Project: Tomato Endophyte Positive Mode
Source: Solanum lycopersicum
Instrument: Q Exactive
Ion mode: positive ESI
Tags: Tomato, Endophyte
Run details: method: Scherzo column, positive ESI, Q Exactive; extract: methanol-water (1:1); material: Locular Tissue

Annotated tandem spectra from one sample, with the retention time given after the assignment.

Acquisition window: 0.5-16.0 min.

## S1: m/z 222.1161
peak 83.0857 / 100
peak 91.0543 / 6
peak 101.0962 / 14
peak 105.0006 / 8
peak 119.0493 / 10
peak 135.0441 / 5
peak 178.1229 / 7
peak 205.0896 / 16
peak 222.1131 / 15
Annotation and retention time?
Composition C9H20NO3S+; not identified further. Confidence 0.98. Elutes at 7.7 min.

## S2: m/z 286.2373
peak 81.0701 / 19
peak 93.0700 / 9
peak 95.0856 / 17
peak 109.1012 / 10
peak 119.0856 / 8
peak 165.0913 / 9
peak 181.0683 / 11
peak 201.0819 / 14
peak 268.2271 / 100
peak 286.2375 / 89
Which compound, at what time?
Fragment formulas: 268.2271 C16H30NO2+, 119.0856 C9H11+, 109.1012 C8H13+, 95.0856 C7H11+, 93.0700 C7H9+, 81.0701 C6H9+. Composition C16H32NO3+; not identified further. Confidence 0.99. Elutes at 8.3 min.

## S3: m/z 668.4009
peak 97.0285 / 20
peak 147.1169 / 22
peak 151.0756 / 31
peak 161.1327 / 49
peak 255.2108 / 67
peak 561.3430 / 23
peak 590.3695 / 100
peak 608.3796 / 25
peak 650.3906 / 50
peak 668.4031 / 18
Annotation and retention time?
Composition C35H58NO11+; not identified further. Class: Steroids and steroid derivatives. Confidence 0.91. Elutes at 8.3 min.

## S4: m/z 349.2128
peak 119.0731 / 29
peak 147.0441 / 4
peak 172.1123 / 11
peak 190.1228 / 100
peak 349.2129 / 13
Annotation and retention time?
Assigned ions: 190.1228 C12H16NO+, 172.1123 C12H14N+, 147.0441 C9H7O2+. C19H29N2O4+; most likely C19H28N2O4 as [M+H]+. No structure assigned. Class: Carboxylic acids and derivatives. Confidence 0.99. Elutes at 8.7 min.
Chance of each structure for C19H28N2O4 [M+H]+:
CC(=O)C(C)NC(Cc1ccccc1)C(=O)NC(CC(C)C)C(=O)O (in silico) 13%
other 87%

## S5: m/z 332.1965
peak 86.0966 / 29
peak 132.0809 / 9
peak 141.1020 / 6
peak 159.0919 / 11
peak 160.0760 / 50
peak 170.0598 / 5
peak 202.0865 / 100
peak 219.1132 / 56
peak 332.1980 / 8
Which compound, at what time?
Assigned ions: 219.1132 C12H15N2O2+, 202.0865 C12H12NO2+, 160.0760 C10H10NO+. Composition C18H26N3O3+; not identified further. Class: Carboxylic acids and derivatives. Confidence 1.00. Elutes at 8.5 min.

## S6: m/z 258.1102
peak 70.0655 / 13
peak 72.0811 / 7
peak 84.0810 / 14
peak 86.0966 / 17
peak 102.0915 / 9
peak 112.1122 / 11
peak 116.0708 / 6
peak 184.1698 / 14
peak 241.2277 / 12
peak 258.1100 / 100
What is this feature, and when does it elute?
C13H17NNaO3+; most likely C13H17NO3 as [M+Na]+. No structure assigned. This ion alone may not settle the call. Confidence 0.91. Elutes at 7.7 min.

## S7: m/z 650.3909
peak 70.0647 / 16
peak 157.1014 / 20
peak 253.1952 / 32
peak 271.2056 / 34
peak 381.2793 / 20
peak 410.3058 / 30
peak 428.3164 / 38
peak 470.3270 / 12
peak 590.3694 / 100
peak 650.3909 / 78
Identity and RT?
Fragments: 590.3694 C33H52NO8+, 428.3164 C27H42NO3+, 271.2056 C19H27O+, 253.1952 C19H25+. C35H56NO10+; most likely C35H55NO10 as [M+H]+. No structure assigned. Confidence 0.97. Elutes at 8.2 min.

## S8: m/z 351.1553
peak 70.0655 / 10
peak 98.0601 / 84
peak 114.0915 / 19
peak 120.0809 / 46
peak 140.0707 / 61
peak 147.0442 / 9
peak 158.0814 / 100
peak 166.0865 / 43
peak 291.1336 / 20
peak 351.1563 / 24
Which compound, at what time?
C17H23N2O6+; most likely C17H22N2O6 as [M+H]+. No structure assigned. Class: Carboxylic acids and derivatives. Confidence 0.97. Elutes at 8.5 min.
Chance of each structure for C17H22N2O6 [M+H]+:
CC(=O)C(C)NC(CC(=O)O)C(=O)NC(Cc1ccccc1)C(=O)O (in silico) 13%
other 87%

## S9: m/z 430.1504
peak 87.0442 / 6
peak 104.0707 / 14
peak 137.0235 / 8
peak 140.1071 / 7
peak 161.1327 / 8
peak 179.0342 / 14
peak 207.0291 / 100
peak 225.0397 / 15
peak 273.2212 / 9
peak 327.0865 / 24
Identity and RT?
C22H24NO8+; most likely C22H23NO8 as [M+H]+. No structure assigned. Confidence 0.90. Elutes at 8.5 min.

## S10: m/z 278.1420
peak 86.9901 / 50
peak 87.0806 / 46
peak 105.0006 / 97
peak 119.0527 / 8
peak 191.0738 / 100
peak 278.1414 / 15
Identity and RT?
Fragment formulas: 191.0738 C8H15O3S+, 119.0527 C5H11OS+, 105.0006 C3H5O2S+, 87.0806 C5H11O+, 86.9901 C3H3OS+. Formula C12H23NO4S ([M+H]+), rings plus double bonds: 2. No structure assigned. Elutes at 7.8 min.

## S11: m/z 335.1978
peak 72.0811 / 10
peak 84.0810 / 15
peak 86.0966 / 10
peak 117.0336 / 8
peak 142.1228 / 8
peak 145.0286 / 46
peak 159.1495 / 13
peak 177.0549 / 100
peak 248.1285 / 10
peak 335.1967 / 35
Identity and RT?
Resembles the [M+H]+ spectrum of Feruloylputrescine (COc1cc(C=CC(=O)NCCCCN)ccc1O, m/z 265.1547); the precursor differs by +C4H6O. 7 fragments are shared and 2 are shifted. Ion C18H27N2O4+, neutral C18H26N2O4. The formula is firmer than the structure. Elutes at 7.8 min.

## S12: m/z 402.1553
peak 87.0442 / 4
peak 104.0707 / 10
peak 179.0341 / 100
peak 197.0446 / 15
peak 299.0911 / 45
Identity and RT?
Best ion formula, uncertain: C21H24NO7+. Confidence 0.69. Elutes at 8.5 min.

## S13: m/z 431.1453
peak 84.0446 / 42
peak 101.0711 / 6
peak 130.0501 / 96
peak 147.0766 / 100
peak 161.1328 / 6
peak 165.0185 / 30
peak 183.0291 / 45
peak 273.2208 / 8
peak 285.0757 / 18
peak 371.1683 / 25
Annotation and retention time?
Fragments: 183.0291 C8H7O5+, 147.0766 C5H11N2O3+, 130.0501 C5H8NO3+, 84.0446 C4H6NO+. C21H23N2O8+; most likely C21H22N2O8 as [M+H]+. No structure assigned. Confidence 0.95. Elutes at 8.6 min.

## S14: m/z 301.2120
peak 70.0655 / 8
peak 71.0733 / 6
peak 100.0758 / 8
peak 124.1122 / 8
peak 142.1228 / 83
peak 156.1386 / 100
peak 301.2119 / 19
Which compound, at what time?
Main product ions: 156.1386 C9H18NO+, 142.1228 C8H16NO+, 70.0655 C4H8N+. C15H29N2O4+; most likely C15H28N2O4 as [M+H]+. No structure assigned. Confidence 0.95. Elutes at 7.9 min.

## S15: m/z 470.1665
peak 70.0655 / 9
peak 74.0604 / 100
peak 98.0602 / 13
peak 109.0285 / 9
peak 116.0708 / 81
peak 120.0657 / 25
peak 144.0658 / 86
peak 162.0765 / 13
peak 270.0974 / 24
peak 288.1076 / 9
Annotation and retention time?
Composition C21H28NO11+; not identified further. Confidence 0.97. Elutes at 8.4 min.

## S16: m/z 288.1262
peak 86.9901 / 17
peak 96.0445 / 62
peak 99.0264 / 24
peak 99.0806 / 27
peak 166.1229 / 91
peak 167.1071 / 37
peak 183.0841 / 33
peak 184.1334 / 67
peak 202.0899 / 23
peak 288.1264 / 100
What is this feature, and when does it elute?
Composition C13H22NO4S+; not identified further. Class: Carboxylic acids and derivatives. Confidence 0.95. Elutes at 8.7 min.

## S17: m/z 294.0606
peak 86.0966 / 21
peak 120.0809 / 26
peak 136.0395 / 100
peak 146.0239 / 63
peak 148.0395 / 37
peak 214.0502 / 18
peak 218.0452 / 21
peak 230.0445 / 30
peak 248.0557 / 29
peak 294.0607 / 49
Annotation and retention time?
Composition C13H12NO7+; not identified further. Confidence 0.92. Elutes at 8.5 min.

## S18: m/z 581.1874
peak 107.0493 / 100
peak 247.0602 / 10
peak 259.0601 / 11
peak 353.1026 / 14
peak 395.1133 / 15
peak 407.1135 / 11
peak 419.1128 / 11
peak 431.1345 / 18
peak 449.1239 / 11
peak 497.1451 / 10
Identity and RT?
Peaks explained: 431.1345 C22H23O9+, 107.0493 C7H7O+. C27H33O14+; most likely C27H32O14 as [M+H]+. No structure assigned. Confidence 0.79. Elutes at 8.5 min.
Chance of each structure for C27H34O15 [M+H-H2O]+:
Phloretin + C-Hex, C-Hex, O=C(CCc1ccc(O)cc1)c1c(O)c(C2OC(CO)C(O)C(O)C2O)c(O)c(C2OC(CO)C(O)C(O)C2O)c1O 10%
other 90%

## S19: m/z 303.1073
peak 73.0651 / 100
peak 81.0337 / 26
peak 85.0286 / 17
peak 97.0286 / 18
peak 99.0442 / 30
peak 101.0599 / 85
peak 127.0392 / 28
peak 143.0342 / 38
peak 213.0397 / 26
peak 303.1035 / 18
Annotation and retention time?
Assigned ions: 143.0342 C6H7O4+, 127.0392 C6H7O3+, 101.0599 C5H9O2+, 99.0442 C5H7O2+, 81.0337 C5H5O+, 73.0651 C4H9O+. C13H19O8+ fits the precursor and fragments; [M+H]+ of C13H18O8. Structure not assigned. Elutes at 7.8 min.

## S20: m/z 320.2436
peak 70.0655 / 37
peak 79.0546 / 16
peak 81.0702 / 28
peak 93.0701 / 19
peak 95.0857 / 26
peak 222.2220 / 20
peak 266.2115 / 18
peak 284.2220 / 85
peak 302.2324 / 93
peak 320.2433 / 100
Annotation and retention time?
C16H34NO5+; most likely C16H33NO5 as [M+H]+. No structure assigned. Confidence 0.79. Elutes at 7.6 min.

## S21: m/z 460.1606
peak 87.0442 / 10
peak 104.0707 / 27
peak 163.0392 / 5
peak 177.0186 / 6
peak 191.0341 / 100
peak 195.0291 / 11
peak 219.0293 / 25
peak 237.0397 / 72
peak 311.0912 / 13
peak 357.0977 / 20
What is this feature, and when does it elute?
Assigned ions: 357.0977 C19H17O7+, 311.0912 C18H15O5+, 237.0397 C11H9O6+, 219.0293 C11H7O5+, 191.0341 C10H7O4+, 104.0707 C4H10NO2+. Composition C23H26NO9+; not identified further. Confidence 0.93. Elutes at 8.3 min.

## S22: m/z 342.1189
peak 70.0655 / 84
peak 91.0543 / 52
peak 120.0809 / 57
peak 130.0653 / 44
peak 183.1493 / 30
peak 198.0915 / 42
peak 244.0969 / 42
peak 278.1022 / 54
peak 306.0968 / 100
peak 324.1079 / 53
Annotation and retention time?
C15H20NO8+; most likely C15H19NO8 as [M+H]+. No structure assigned. Confidence 0.95. Elutes at 8.0 min.
Chance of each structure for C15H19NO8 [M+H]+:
O=C(O)C(Cc1ccccc1)NCC(=O)C(O)C(O)C(O)C(=O)O 13%
O=C(O)C(Cc1ccccc1)NC(=O)C1OC(O)C(O)C(O)C1O (in silico) 11%
other 76%

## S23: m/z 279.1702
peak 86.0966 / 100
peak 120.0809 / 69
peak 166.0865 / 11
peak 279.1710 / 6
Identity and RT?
Formula C15H22N2O3, ion [M+H]+. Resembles H-Leu-Phe-OH (CC(C)CC(N)C(=O)NC(Cc1ccccc1)C(=O)O) but not peak for peak; possibly an isomer. Elutes at 8.1 min.

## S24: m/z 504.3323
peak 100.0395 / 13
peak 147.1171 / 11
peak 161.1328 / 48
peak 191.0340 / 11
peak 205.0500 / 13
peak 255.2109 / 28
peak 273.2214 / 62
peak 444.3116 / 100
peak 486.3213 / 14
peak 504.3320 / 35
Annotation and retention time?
Composition C29H46NO6+; not identified further. Confidence 1.00. Elutes at 8.4 min.

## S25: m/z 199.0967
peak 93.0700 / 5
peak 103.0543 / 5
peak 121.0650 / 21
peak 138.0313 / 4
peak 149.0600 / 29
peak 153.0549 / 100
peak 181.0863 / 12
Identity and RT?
C10H15O4+; most likely C10H14O4 as [M+H]+. No structure assigned. Confidence 1.00. Elutes at 7.9 min.

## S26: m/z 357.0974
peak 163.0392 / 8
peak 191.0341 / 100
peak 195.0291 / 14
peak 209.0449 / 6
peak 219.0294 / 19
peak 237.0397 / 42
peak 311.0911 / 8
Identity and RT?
Composition C19H17O7+; not identified further. Confidence 1.00. Elutes at 8.3 min.

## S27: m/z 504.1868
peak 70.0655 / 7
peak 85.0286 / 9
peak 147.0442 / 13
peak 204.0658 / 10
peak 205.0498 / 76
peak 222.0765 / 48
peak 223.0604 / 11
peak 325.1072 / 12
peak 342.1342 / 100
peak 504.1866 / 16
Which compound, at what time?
Composition C25H30NO10+; not identified further. Confidence 0.93. Elutes at 8.0 min.

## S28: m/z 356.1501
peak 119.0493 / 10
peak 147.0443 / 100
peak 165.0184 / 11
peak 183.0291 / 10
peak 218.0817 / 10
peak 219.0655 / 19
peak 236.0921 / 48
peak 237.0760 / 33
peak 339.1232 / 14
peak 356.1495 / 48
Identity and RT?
Fragment formulas: 339.1232 C20H19O5+, 237.0760 C12H13O5+, 236.0921 C12H14NO4+, 219.0655 C12H11O4+, 165.0184 C8H5O4+, 147.0443 C9H7O2+. Composition C20H22NO5+; not identified further. Confidence 1.00. Elutes at 8.7 min.
